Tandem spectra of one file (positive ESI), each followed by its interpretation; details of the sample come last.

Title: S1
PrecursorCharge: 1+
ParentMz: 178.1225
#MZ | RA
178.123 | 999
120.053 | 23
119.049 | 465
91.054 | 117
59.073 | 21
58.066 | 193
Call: Ion formula C11H16NO+; adduct and structure open. Likely class: Benzene and substituted derivatives. Retention 3.5 min.
Peaks: 178.123: precursor; 119.049: C8H7O+ loss of C3H9N; 91.054: C7H7+ loss of C4H9NO; 58.066: C3H8N+
Candidates for C11H16NO [M]+, with the chance of each: 34% (3-formylphenyl)methyl-trimethylazanium, C[N+](C)(C)Cc1cccc(C=O)c1; 27% (2-formylphenyl)methyl-trimethylazanium, C[N+](C)(C)Cc1ccccc1C=O; 16% trimethyl(phenacyl)azanium, C[N+](C)(C)CC(=O)c1ccccc1; 4% (4-formylphenyl)methyl-trimethylazanium, C[N+](C)(C)Cc1ccc(C=O)cc1; 19% something else

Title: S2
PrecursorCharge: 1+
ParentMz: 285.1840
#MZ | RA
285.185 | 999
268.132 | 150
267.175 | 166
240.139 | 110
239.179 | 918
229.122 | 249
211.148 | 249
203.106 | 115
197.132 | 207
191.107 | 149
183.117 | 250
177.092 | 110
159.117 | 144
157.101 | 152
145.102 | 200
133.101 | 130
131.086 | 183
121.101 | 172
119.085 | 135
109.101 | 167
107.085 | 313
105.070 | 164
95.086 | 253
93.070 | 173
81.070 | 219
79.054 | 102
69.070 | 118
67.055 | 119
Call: Ion formula C19H25O2+; adduct and structure open. Retention 3.8 min.
Peaks: 285.185: precursor; 267.175: C19H23O+ loss of H2O; 239.179: C18H23+ loss of CH2O2; 229.122: C15H17O2+ loss of C4H8; 211.148: C16H19+ loss of C3H6O2; 203.106: C13H15O2+ loss of C6H10; 197.132: C15H17+ loss of C4H8O2; 191.107: C12H15O2+ loss of C7H10; 183.117: C14H15+; 177.092: C11H13O2+; 159.117: C12H15+; 157.101: C12H13+; 145.102: C11H13+; 133.101: C10H13+; 131.086: C10H11+; 121.101: C9H13+; 119.085: C9H11+; 109.101: C8H13+; 107.085: C8H11+; 105.070: C8H9+; 95.086: C7H11+; 93.070: C7H9+; 81.070: C6H9+; 79.054: C6H7+; 69.070: C5H9+; 67.055: C5H7+

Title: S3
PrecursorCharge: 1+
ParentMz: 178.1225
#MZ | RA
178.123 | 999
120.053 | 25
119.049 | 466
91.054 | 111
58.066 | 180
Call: Ion formula C11H16NO+; adduct and structure open. Likely class: Benzene and substituted derivatives. Retention 3.8 min.
Peaks: 178.123: precursor; 119.049: C8H7O+ loss of C3H9N; 91.054: C7H7+ loss of C4H9NO; 58.066: C3H8N+
Candidates for C11H16NO [M]+, with the chance of each: 34% (3-formylphenyl)methyl-trimethylazanium, C[N+](C)(C)Cc1cccc(C=O)c1; 27% (2-formylphenyl)methyl-trimethylazanium, C[N+](C)(C)Cc1ccccc1C=O; 16% trimethyl(phenacyl)azanium, C[N+](C)(C)CC(=O)c1ccccc1; 4% (4-formylphenyl)methyl-trimethylazanium, C[N+](C)(C)Cc1ccc(C=O)cc1; 19% something else

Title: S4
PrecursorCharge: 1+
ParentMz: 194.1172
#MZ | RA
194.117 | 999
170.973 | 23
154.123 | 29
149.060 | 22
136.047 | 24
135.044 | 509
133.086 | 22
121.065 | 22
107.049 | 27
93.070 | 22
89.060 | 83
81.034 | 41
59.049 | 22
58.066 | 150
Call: Ion formula C11H16NO2+; adduct and structure open. Retention 3.8 min.
Peaks: 194.117: precursor; 149.060: C9H9O2+ loss of C2H7N; 135.044: C8H7O2+ loss of C3H9N; 121.065: C8H9O+ loss of C3H7NO; 107.049: C7H7O+ loss of C4H9NO; 93.070: C7H9+; 81.034: C5H5O+; 59.049: C3H7O+; 58.066: C3H8N+
Candidates for C11H16NO2 [M]+, with the chance of each: 15% (4-carboxyphenyl)methyl-trimethylazanium, C[N+](C)(C)Cc1ccc(C(=O)O)cc1; 85% something else

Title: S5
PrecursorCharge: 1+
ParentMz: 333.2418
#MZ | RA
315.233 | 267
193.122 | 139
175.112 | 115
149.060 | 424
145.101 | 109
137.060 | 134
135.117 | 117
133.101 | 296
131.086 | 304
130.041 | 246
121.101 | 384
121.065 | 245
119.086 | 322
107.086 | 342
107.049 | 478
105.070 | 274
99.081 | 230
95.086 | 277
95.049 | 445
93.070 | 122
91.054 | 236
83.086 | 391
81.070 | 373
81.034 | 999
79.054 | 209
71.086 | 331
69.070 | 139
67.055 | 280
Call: Ion formula C21H33O3+; adduct and structure open. Retention 4.0 min.
Peaks: 315.233: C21H31O2+ loss of H2O; 193.122: C12H17O2+; 175.112: C12H15O+; 149.060: C9H9O2+; 145.101: C11H13+; 137.060: C8H9O2+; 135.117: C10H15+; 133.101: C10H13+; 131.086: C10H11+; 130.041: C9H6O+•; 121.101: C9H13+; 121.065: C8H9O+; 119.086: C9H11+; 107.086: C8H11+; 107.049: C7H7O+; 105.070: C8H9+; 99.081: C6H11O+; 95.086: C7H11+; 95.049: C6H7O+; 93.070: C7H9+; 91.054: C7H7+; 83.086: C6H11+; 81.070: C6H9+; 81.034: C5H5O+; 79.054: C6H7+; 71.086: C5H11+; 69.070: C5H9+; 67.055: C5H7+

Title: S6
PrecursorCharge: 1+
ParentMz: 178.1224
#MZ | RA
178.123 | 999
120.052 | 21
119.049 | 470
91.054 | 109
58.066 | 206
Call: Ion formula C11H16NO+; adduct and structure open. Likely class: Benzene and substituted derivatives. Retention 4.0 min.
Peaks: 178.123: precursor; 119.049: C8H7O+ loss of C3H9N; 91.054: C7H7+ loss of C4H9NO; 58.066: C3H8N+
Candidates for C11H16NO [M]+, with the chance of each: 34% (3-formylphenyl)methyl-trimethylazanium, C[N+](C)(C)Cc1cccc(C=O)c1; 27% (2-formylphenyl)methyl-trimethylazanium, C[N+](C)(C)Cc1ccccc1C=O; 16% trimethyl(phenacyl)azanium, C[N+](C)(C)CC(=O)c1ccccc1; 4% (4-formylphenyl)methyl-trimethylazanium, C[N+](C)(C)Cc1ccc(C=O)cc1; 19% something else

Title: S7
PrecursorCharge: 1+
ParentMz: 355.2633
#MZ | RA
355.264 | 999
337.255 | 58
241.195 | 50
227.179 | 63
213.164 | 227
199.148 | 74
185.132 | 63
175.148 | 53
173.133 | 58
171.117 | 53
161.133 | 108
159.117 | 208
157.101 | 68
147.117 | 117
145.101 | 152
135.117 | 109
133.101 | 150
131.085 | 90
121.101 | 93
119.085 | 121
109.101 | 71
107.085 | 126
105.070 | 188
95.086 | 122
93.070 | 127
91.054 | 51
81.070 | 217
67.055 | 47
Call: Ion formula C24H35O2+; adduct and structure open. Retention 4.1 min.
Peaks: 355.264: precursor; 241.195: C18H25+; 227.179: C17H23+; 213.164: C16H21+; 199.148: C15H19+; 185.132: C14H17+; 175.148: C13H19+; 173.133: C13H17+; 171.117: C13H15+; 161.133: C12H17+; 159.117: C12H15+; 157.101: C12H13+; 147.117: C11H15+; 145.101: C11H13+; 135.117: C10H15+; 133.101: C10H13+; 131.085: C10H11+; 121.101: C9H13+; 119.085: C9H11+; 109.101: C8H13+; 107.085: C8H11+; 105.070: C8H9+; 95.086: C7H11+; 93.070: C7H9+; 91.054: C7H7+; 81.070: C6H9+; 67.055: C5H7+

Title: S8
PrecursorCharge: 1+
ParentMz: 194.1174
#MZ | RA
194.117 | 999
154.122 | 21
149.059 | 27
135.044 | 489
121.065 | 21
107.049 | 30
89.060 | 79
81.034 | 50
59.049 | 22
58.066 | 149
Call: Ion formula C11H16NO2+; adduct and structure open. Retention 4.2 min.
Peaks: 194.117: precursor; 149.059: C9H9O2+ loss of C2H7N; 135.044: C8H7O2+ loss of C3H9N; 121.065: C8H9O+ loss of C3H7NO; 107.049: C7H7O+ loss of C4H9NO; 81.034: C5H5O+; 59.049: C3H7O+; 58.066: C3H8N+
Candidates for C11H16NO2 [M]+, with the chance of each: 15% (4-carboxyphenyl)methyl-trimethylazanium, C[N+](C)(C)Cc1ccc(C(=O)O)cc1; 85% something else

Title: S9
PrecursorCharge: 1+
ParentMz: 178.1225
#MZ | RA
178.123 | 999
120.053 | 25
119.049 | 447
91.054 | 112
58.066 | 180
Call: Ion formula C11H16NO+; adduct and structure open. Likely class: Benzene and substituted derivatives. Retention 4.3 min.
Peaks: 178.123: precursor; 119.049: C8H7O+ loss of C3H9N; 91.054: C7H7+ loss of C4H9NO; 58.066: C3H8N+
Candidates for C11H16NO [M]+, with the chance of each: 34% (3-formylphenyl)methyl-trimethylazanium, C[N+](C)(C)Cc1cccc(C=O)c1; 27% (2-formylphenyl)methyl-trimethylazanium, C[N+](C)(C)Cc1ccccc1C=O; 16% trimethyl(phenacyl)azanium, C[N+](C)(C)CC(=O)c1ccccc1; 4% (4-formylphenyl)methyl-trimethylazanium, C[N+](C)(C)Cc1ccc(C=O)cc1; 19% something else

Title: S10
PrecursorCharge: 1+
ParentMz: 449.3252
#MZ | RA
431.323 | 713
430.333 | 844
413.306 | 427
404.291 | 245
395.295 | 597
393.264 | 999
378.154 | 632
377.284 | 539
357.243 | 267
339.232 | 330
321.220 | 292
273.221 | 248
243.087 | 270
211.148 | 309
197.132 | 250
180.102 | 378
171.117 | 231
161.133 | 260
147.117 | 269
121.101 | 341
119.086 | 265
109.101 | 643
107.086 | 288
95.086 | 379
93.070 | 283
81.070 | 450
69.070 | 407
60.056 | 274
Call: Ion formula C27H45O5+; adduct and structure open. Retention 4.3 min.
Peaks: 413.306: C27H41O3+ loss of 2 H2O; 404.291: C25H40O4+•; 395.295: C27H39O2+ loss of 3 H2O; 393.264: C23H37O5+ loss of C4H8; 377.284: C27H37O+ loss of H8O4; 273.221: C19H29O+; 211.148: C16H19+; 197.132: C15H17+; 171.117: C13H15+; 161.133: C12H17+; 147.117: C11H15+; 121.101: C9H13+; 119.086: C9H11+; 109.101: C8H13+; 107.086: C8H11+; 95.086: C7H11+; 93.070: C7H9+; 81.070: C6H9+; 69.070: C5H9+
Candidates for C27H44O5 [M+H]+, with the chance of each: 31% 2-Deoxyecdysone, CC(C(O)CCC(C)(C)O)C1CCC2(O)C3=CC(=O)C4CC(O)CCC4(C)C3CCC12C; 8% 22-Deoxyecdysone, CC(CCCC(C)(C)O)C1CCC2(O)C3=CC(=O)C4CC(O)C(O)CC4(C)C3CCC12C; 5% CC(C)CC1(O)CC(C)C2C1C(=O)C1C3C(O)C(O)C4CC(O)CCC4(C)C3CCC12C; 56% something else

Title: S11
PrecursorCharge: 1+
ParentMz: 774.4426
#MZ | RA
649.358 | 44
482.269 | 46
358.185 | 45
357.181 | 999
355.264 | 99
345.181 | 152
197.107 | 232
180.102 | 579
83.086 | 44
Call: Unknown. Retention 4.4 min.

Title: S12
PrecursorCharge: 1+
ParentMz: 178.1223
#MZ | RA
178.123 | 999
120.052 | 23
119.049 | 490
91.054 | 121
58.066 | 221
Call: Ion formula C11H16NO+; adduct and structure open. Likely class: Benzene and substituted derivatives. Retention 4.6 min.
Peaks: 178.123: precursor; 119.049: C8H7O+ loss of C3H9N; 91.054: C7H7+ loss of C4H9NO; 58.066: C3H8N+
Candidates for C11H16NO [M]+, with the chance of each: 34% (3-formylphenyl)methyl-trimethylazanium, C[N+](C)(C)Cc1cccc(C=O)c1; 27% (2-formylphenyl)methyl-trimethylazanium, C[N+](C)(C)Cc1ccccc1C=O; 16% trimethyl(phenacyl)azanium, C[N+](C)(C)CC(=O)c1ccccc1; 4% (4-formylphenyl)methyl-trimethylazanium, C[N+](C)(C)Cc1ccc(C=O)cc1; 19% something else

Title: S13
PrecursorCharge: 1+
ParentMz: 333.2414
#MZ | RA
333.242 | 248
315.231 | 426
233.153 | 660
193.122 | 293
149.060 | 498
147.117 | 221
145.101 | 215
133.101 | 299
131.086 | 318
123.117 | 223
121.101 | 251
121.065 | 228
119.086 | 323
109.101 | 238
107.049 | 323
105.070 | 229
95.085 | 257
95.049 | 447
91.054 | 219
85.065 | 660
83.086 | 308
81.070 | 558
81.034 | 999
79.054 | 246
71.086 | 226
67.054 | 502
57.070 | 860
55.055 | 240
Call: Ion formula C21H33O3+; adduct and structure open. Retention 4.8 min.
Peaks: 333.242: precursor; 315.231: C21H31O2+ loss of H2O; 233.153: C15H21O2+; 193.122: C12H17O2+; 149.060: C9H9O2+; 147.117: C11H15+; 145.101: C11H13+; 133.101: C10H13+; 131.086: C10H11+; 123.117: C9H15+; 121.101: C9H13+; 121.065: C8H9O+; 119.086: C9H11+; 109.101: C8H13+; 107.049: C7H7O+; 105.070: C8H9+; 95.085: C7H11+; 95.049: C6H7O+; 91.054: C7H7+; 85.065: C5H9O+; 83.086: C6H11+; 81.070: C6H9+; 81.034: C5H5O+; 79.054: C6H7+; 71.086: C5H11+; 67.054: C5H7+; 57.070: C4H9+; 55.055: C4H7+

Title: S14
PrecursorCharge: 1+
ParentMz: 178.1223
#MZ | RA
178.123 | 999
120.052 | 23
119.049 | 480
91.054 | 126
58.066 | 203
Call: Ion formula C11H16NO+; adduct and structure open. Likely class: Benzene and substituted derivatives. Retention 4.8 min.
Peaks: 178.123: precursor; 119.049: C8H7O+ loss of C3H9N; 91.054: C7H7+ loss of C4H9NO; 58.066: C3H8N+

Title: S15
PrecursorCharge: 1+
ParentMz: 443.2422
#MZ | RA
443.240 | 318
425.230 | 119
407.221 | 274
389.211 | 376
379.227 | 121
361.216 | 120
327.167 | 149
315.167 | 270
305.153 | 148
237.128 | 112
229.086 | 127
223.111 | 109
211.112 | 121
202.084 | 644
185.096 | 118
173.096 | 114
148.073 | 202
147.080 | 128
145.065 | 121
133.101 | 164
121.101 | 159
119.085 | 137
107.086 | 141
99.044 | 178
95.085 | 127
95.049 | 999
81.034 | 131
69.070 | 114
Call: Ion formula C26H35O6+; adduct and structure open. Retention 4.9 min.
Peaks: 443.240: precursor; 407.221: C26H31O4+ loss of 2 H2O; 389.211: C26H29O3+ loss of 3 H2O; 379.227: C25H31O3+ loss of CH2O2 + H2O; 361.216: C25H29O2+ loss of CH6O4; 237.128: C17H17O+; 229.086: C14H13O3+; 223.111: C16H15O+; 211.112: C15H15O+; 185.096: C13H13O+; 173.096: C12H13O+; 147.080: C10H11O+; 145.065: C10H9O+; 133.101: C10H13+; 121.101: C9H13+; 119.085: C9H11+; 107.086: C8H11+; 99.044: C5H7O2+; 95.085: C7H11+; 95.049: C6H7O+; 81.034: C5H5O+; 69.070: C5H9+

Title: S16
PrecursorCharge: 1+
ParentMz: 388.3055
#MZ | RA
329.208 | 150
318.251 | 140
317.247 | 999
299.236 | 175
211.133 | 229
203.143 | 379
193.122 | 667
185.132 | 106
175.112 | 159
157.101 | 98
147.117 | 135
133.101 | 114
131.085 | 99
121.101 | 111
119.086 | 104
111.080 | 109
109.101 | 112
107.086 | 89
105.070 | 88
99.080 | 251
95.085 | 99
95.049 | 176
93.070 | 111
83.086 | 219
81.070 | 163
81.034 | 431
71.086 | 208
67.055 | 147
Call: C21H42NO5+; most likely C21H38O5 as [M+NH4]+. No structure assigned. Retention 4.9 min.
Peaks: 317.247: C21H33O2+ loss of H9NO3; 299.236: C21H31O+ loss of H11NO4; 211.133: C12H19O3+; 203.143: C14H19O+; 193.122: C12H17O2+; 185.132: C14H17+; 175.112: C12H15O+; 157.101: C12H13+; 147.117: C11H15+; 133.101: C10H13+; 131.085: C10H11+; 121.101: C9H13+; 119.086: C9H11+; 111.080: C7H11O+; 109.101: C8H13+; 107.086: C8H11+; 105.070: C8H9+; 99.080: C6H11O+; 95.085: C7H11+; 95.049: C6H7O+; 93.070: C7H9+; 83.086: C6H11+; 81.070: C6H9+; 81.034: C5H5O+; 71.086: C5H11+; 67.055: C5H7+

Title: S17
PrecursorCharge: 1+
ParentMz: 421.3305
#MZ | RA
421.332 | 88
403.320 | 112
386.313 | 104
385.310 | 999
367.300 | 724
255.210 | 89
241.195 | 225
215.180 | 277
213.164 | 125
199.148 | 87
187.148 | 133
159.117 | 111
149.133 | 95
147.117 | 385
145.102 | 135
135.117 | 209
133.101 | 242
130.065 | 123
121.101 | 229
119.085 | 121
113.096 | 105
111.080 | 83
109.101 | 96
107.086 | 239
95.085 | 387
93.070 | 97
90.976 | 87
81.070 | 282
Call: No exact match. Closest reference: cholic acid, CC(CCC(=O)O)C1CCC2C3C(O)CC4CC(O)CCC4(C)C3CC(O)C12C ([M+H-H2O]+ 391.2843), shifted by +30.0470 (+C2H6). That gives C26H45O4+. The formula is firmer than the structure. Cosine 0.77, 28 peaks. Retention 4.9 min.
Peaks: 421.332: precursor; 403.320: C26H43O3+ loss of H2O; 385.310: C26H41O2+ loss of 2 H2O; 367.300: C26H39O+ loss of 3 H2O; 215.180: C16H23+; 213.164: C16H21+; 199.148: C15H19+; 187.148: C14H19+; 159.117: C12H15+; 149.133: C11H17+; 147.117: C11H15+; 145.102: C11H13+; 135.117: C10H15+; 133.101: C10H13+; 121.101: C9H13+; 119.085: C9H11+; 109.101: C8H13+; 107.086: C8H11+; 95.085: C7H11+; 93.070: C7H9+; 81.070: C6H9+

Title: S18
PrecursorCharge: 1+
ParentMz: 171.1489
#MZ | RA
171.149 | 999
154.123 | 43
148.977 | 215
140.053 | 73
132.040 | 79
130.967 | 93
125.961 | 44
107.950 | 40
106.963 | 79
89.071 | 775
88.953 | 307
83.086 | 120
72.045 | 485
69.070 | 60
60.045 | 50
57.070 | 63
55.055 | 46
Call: Ion formula C9H19N2O+; adduct and structure open. Retention 4.9 min.
Peaks: 171.149: precursor; 154.123: C9H16NO+ loss of NH3; 89.071: C3H9N2O+ loss of C6H10; 83.086: C6H11+ loss of C3H8N2O; 72.045: C3H6NO+ loss of C6H13N; 69.070: C5H9+; 60.045: C2H6NO+; 57.070: C4H9+; 55.055: C4H7+
Candidates for C9H18N2O [M+H]+, with the chance of each: 37% 3-Cyclohexyl-1,1-dimethylurea, CN(C)C(=O)NC1CCCCC1; 63% something else

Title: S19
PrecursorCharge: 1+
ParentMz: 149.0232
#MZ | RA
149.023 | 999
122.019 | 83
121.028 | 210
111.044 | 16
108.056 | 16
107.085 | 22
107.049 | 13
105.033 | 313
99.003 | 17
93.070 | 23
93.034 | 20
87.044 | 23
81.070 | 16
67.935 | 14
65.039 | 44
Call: Ion formula C8H5O3+; adduct and structure open. Retention 5.0 min.
Peaks: 149.023: precursor; 121.028: C7H5O2+ loss of CO; 105.033: C7H5O+ loss of CO2; 93.034: C6H5O+ loss of C2O2; 65.039: C5H5+ loss of C3O3

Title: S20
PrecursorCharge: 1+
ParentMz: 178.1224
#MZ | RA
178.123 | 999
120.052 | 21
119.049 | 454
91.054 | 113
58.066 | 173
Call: Ion formula C11H16NO+; adduct and structure open. Likely class: Benzene and substituted derivatives. Retention 5.1 min.
Peaks: 178.123: precursor; 119.049: C8H7O+ loss of C3H9N; 91.054: C7H7+ loss of C4H9NO; 58.066: C3H8N+
Candidates for C11H16NO [M]+, with the chance of each: 34% (3-formylphenyl)methyl-trimethylazanium, C[N+](C)(C)Cc1cccc(C=O)c1; 27% (2-formylphenyl)methyl-trimethylazanium, C[N+](C)(C)Cc1ccccc1C=O; 16% trimethyl(phenacyl)azanium, C[N+](C)(C)CC(=O)c1ccccc1; 4% (4-formylphenyl)methyl-trimethylazanium, C[N+](C)(C)Cc1ccc(C=O)cc1; 19% something else

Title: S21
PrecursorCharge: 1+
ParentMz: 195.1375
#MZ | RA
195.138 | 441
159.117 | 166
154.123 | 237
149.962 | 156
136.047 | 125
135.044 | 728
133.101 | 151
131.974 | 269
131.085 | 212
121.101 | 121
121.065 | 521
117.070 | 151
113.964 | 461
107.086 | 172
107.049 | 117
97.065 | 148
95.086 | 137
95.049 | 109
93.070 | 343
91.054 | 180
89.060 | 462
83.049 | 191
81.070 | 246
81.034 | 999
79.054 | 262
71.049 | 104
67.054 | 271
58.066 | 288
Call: Ion formula C12H19O2+; adduct and structure open. Retention 5.1 min.
Peaks: 195.138: precursor; 159.117: C12H15+ loss of 2 H2O; 133.101: C10H13+ loss of C2H6O2; 131.085: C10H11+ loss of C2H8O2; 121.101: C9H13+ loss of C3H6O2; 121.065: C8H9O+ loss of C4H10O; 117.070: C9H9+ loss of C3H10O2; 107.086: C8H11+ loss of C4H8O2; 107.049: C7H7O+ loss of C5H12O; 97.065: C6H9O+ loss of C6H10O; 95.086: C7H11+; 95.049: C6H7O+; 93.070: C7H9+; 91.054: C7H7+; 83.049: C5H7O+; 81.070: C6H9+; 81.034: C5H5O+; 79.054: C6H7+; 71.049: C4H7O+; 67.054: C5H7+

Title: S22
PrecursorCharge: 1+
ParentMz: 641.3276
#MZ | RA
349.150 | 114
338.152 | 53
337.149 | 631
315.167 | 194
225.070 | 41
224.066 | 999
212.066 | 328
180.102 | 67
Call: Unknown. Retention 5.1 min.

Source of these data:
Organism or sample type: Homo sapiens
Mass spectrometer: Q Exactive
Study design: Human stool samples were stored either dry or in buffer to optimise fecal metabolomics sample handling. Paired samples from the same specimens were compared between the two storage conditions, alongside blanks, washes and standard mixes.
Material: stool
Treatment: stored dry (no buffer)
Method: C18 RP UHPLC positive, Q Exactive
Dataset: Neurogerm Core buffer-stored samples.
Keywords: GNPS, Metabolomics, Stool, Feces, Buffered, Optimization
